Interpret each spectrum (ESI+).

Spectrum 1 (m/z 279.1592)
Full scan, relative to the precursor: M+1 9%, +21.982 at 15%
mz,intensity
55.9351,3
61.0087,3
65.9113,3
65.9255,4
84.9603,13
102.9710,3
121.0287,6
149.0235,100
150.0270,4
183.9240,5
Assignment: C16H23O4+; most likely C16H22O4 as [M+H]+. No structure assigned. Likely class: Benzene and substituted derivatives. RT = 18.7 min CE 55.
Chance of each structure for C16H22O4 [M+H]+: Dibutyl phthalate, CCCCOC(=O)c1ccccc1C(=O)OCCCC, p=30% | Diisobutyl phthalate, CC(C)COC(=O)c1ccccc1C(=O)OCC(C)C, p=15% | MEHP, CCCCC(CC)COC(=O)c1ccccc1C(=O)O, p=3% | something else, p=52%
Fragment ions: 149.0235 C8H5O3+ | 121.0287 C7H5O2+

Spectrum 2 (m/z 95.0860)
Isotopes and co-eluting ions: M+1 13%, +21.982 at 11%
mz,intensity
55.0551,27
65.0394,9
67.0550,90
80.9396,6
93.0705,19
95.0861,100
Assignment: Ion formula C7H11+; adduct and structure open. RT = 20.0 min CE 55.
Fragment ions: 95.0861 C7H11+ precursor | 67.0550 C5H7+ (loss of C2H4) | 65.0394 C5H5+ (loss of C2H6) | 55.0551 C4H7+ (loss of C3H4)

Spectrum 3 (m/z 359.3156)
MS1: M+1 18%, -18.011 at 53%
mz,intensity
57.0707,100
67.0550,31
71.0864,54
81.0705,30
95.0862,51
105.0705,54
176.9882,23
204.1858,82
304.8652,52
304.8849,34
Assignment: Ion formula C21H43O4+; adduct and structure open. RT = 16.6 min CE 55.
Fragment ions: 105.0705 C8H9+ | 95.0862 C7H11+ | 81.0705 C6H9+ | 71.0864 C5H11+ | 67.0550 C5H7+ | 57.0707 C4H9+

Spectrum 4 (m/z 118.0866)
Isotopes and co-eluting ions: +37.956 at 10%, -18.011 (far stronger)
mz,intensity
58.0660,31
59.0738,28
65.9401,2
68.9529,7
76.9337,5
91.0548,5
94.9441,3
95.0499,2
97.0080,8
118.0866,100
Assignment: Ion formula C5H12NO2+; adduct and structure open. Likely class: Carboxylic acids and derivatives. RT = 17.3 min CE 55.
Fragment ions: 118.0866 C5H12NO2+ precursor | 58.0660 C3H8N+ (loss of C2H4O2)

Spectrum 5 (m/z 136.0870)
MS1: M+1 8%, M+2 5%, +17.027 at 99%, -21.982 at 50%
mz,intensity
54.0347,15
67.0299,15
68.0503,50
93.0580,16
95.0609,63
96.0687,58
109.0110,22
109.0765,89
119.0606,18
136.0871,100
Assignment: Ion formula C7H10N3+; adduct and structure open. RT = 16.5 min CE 55.
Fragment ions: 136.0871 C7H10N3+ precursor | 119.0606 C7H7N2+ (loss of NH3) | 109.0765 C6H9N2+ (loss of HCN) | 95.0609 C5H7N2+ (loss of C2H3N) | 93.0580 C6H7N+• | 68.0503 C4H6N+ (loss of C3H4N2) | 67.0299 C3H3N2+ (loss of C4H7N) | 54.0347 C3H4N+ (loss of C4H6N2)

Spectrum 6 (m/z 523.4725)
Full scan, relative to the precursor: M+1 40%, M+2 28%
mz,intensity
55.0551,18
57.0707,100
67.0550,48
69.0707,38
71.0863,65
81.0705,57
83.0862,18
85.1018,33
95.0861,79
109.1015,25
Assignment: C33H63O4+; most likely C33H64O5 as [M+H-H2O]+. No structure assigned. Likely class: Glycerolipids. RT = 16.6 min CE 55.
Fragment ions: 109.1015 C8H13+ | 95.0861 C7H11+ | 85.1018 C6H13+ | 83.0862 C6H11+ | 81.0705 C6H9+ | 71.0863 C5H11+ | 69.0707 C5H9+ | 67.0550 C5H7+ | 57.0707 C4H9+ | 55.0551 C4H7+

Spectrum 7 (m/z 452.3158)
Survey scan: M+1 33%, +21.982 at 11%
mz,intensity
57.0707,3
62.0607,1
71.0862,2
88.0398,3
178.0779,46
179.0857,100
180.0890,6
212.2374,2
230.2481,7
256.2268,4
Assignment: Ion formula C29H42NO3+; adduct and structure open. Likely class: Fluorenes. RT = 16.6 min CE 55.
Fragment ions: 230.2481 C14H32NO+ | 179.0857 C14H11+ | 178.0779 C14H10+•

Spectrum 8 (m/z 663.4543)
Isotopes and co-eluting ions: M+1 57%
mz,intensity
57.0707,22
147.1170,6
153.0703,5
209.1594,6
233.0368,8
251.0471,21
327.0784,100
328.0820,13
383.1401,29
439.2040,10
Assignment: C42H64O4P+; most likely C42H63O4P as [M+H]+. No structure assigned. RT = 17.1 min CE 55.
Chance of each structure for C42H63O4P [M+H]+: Tris(2,4-di-tert-butylphenyl)phosphate, CC(C)(C)c1ccc(OP(=O)(Oc2ccc(C(C)(C)C)cc2C(C)(C)C)Oc2ccc(C(C)(C)C)cc2C(C)(C)C)c(C(C)(C)C)c1, p=47% | tris[2-(2,4,4-trimethylpentan-2-yl)phenyl] phosphate, CC(C)(C)CC(C)(C)c1ccccc1OP(=O)(Oc1ccccc1C(C)(C)CC(C)(C)C)Oc1ccccc1C(C)(C)CC(C)(C)C, p=5% | something else, p=48%
Fragment ions: 439.2040 C26H32O4P+ | 327.0784 C18H16O4P+ | 251.0471 C12H12O4P+ | 233.0368 C12H10O3P+ | 153.0703 C12H9+ | 147.1170 C11H15+ | 57.0707 C4H9+

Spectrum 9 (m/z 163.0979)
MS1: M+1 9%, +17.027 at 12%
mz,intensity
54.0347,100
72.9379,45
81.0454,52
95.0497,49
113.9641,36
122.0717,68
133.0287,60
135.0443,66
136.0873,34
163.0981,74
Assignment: Ion formula C8H11N4+; adduct and structure open. RT = 16.5 min CE 55.
Fragment ions: 163.0981 C8H11N4+ precursor | 136.0873 C7H10N3+ (loss of HCN) | 122.0717 C6H8N3+ (loss of C2H3N) | 81.0454 C4H5N2+ (loss of C4H6N2) | 54.0347 C3H4N+

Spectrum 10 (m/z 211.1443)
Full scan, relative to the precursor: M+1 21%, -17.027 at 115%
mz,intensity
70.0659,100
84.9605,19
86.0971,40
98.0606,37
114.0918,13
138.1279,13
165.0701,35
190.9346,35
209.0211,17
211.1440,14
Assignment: Ion formula C11H19N2O2+; adduct and structure open. RT = 19.1 min CE 55.
Chance of each structure for C11H18N2O2 [M+H]+: Cyclo(proline-leucine), CC(C)CC1NC(=O)C2CCCN2C1=O, p=39% | something else, p=61%
Fragment ions: 211.1440 C11H19N2O2+ precursor | 138.1279 C9H16N+ (loss of C2H3NO2) | 114.0918 C6H12NO+ (loss of C5H7NO) | 98.0606 C5H8NO+ | 86.0971 C5H12N+ | 70.0659 C4H8N+

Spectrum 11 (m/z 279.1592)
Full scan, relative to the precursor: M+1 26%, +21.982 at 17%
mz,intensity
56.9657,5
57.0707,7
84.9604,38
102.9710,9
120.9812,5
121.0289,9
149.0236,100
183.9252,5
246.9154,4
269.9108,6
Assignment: C16H23O4+; most likely C16H22O4 as [M+H]+. No structure assigned. Likely class: Benzene and substituted derivatives. RT = 17.3 min CE 55.
Chance of each structure for C16H22O4 [M+H]+: Dibutyl phthalate, CCCCOC(=O)c1ccccc1C(=O)OCCCC, p=39% | O=C1CCC2(CC1)OOC1(O2)C2CC3CC(C2)CC1C3, p=17% | Diisobutyl phthalate, CC(C)COC(=O)c1ccccc1C(=O)OCC(C)C, p=9% | something else, p=35%
Fragment ions: 149.0236 C8H5O3+ | 121.0289 C7H5O2+ | 57.0707 C4H9+

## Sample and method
Source: Bacteroides thetaiotaomicron
MS platform: Thermo Q-Exactive HF
Sample metadata: method: Fmoc-derivatization-LC-HRMS; strain: ATCC 29148; material: microbial cells; treatment: 13C-labelled inulin tracer; time: 24 h; sample source: Bacteroides thetaiotaomicron cells
Study: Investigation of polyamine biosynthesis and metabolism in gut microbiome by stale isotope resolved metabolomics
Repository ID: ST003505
